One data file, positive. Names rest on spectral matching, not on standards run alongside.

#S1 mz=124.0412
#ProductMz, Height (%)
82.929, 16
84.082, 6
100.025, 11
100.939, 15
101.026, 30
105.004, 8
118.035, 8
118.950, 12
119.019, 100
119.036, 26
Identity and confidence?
No confident match or formula. It comes off at 96 s.

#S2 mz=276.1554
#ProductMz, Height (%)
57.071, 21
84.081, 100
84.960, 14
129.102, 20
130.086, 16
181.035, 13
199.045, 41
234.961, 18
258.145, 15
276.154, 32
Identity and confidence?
Likely formula C11H21N3O5 ([M+H]+, ion C11H22N3O5+). Likely class: Carboxylic acids and derivatives. Estimated probability 0.96. It comes off at 96 s.
Assigned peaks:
  m/z 276.154 C11H22N3O5+ (precursor)
  m/z 258.145 C11H20N3O4+ (loss of H2O)
  m/z 130.086 C6H12NO2+
  m/z 129.102 C6H13N2O+
  m/z 84.081 C5H10N+
  m/z 57.071 C4H9+
Candidates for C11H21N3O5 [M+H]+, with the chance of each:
  lysylglutamic acid, NCCCCC(N)C(=O)NC(CCC(=O)O)C(=O)O, p=0.45
  gamma-Glutamyllysine, NCCCCC(NC(=O)CCC(N)C(=O)O)C(=O)O, p=0.09
  H-Glu-Lys-OH, NCCCCC(NC(=O)C(N)CCC(=O)O)C(=O)O, p=0.05
  not listed, p=0.41

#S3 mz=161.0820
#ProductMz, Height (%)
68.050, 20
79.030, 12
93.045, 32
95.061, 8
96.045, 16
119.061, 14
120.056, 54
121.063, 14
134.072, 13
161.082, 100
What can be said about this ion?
The ion is C8H9N4+. Estimated probability 1.00. It comes off at 92 s.
Assigned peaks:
  m/z 161.082 C8H9N4+ (precursor)
  m/z 134.072 C7H8N3+ (loss of HCN)
  m/z 121.063 C6H7N3+•
  m/z 120.056 C6H6N3+ (loss of C2H3N)
  m/z 119.061 C7H7N2+ (loss of CH2N2)
  m/z 95.061 C5H7N2+ (loss of C3H2N2)
  m/z 93.045 C5H5N2+ (loss of C3H4N2)
  m/z 79.030 C4H3N2+ (loss of C4H6N2)
  m/z 68.050 C4H6N+ (loss of C4H3N3)

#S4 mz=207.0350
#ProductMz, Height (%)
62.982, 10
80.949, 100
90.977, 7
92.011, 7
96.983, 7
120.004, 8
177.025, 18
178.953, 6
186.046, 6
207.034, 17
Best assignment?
Not annotated. It comes off at 103 s.

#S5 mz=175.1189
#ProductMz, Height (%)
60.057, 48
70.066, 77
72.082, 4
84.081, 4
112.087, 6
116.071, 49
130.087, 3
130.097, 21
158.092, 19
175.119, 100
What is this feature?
[M+H]+, C6H14N4O2, N=C(N)NCCCC(N)C(=O)O, Arginine [level 2]. Compound class: Organic acids and derivatives / Carboxylic acids and derivatives. It comes off at 105 s.
Assigned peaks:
  m/z 175.119 C6H15N4O2+ (precursor)
  m/z 158.092 C6H12N3O2+ (loss of NH3)
  m/z 130.097 C5H12N3O+ (loss of CH3NO)
  m/z 116.071 C5H10NO2+ (piece *CCCC(N)C(=O)O)
  m/z 112.087 C5H10N3+ (loss of CH5NO2)
  m/z 72.082 C4H10N+
  m/z 70.066 C4H8N+

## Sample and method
MS platform: Q Exactive
Sample: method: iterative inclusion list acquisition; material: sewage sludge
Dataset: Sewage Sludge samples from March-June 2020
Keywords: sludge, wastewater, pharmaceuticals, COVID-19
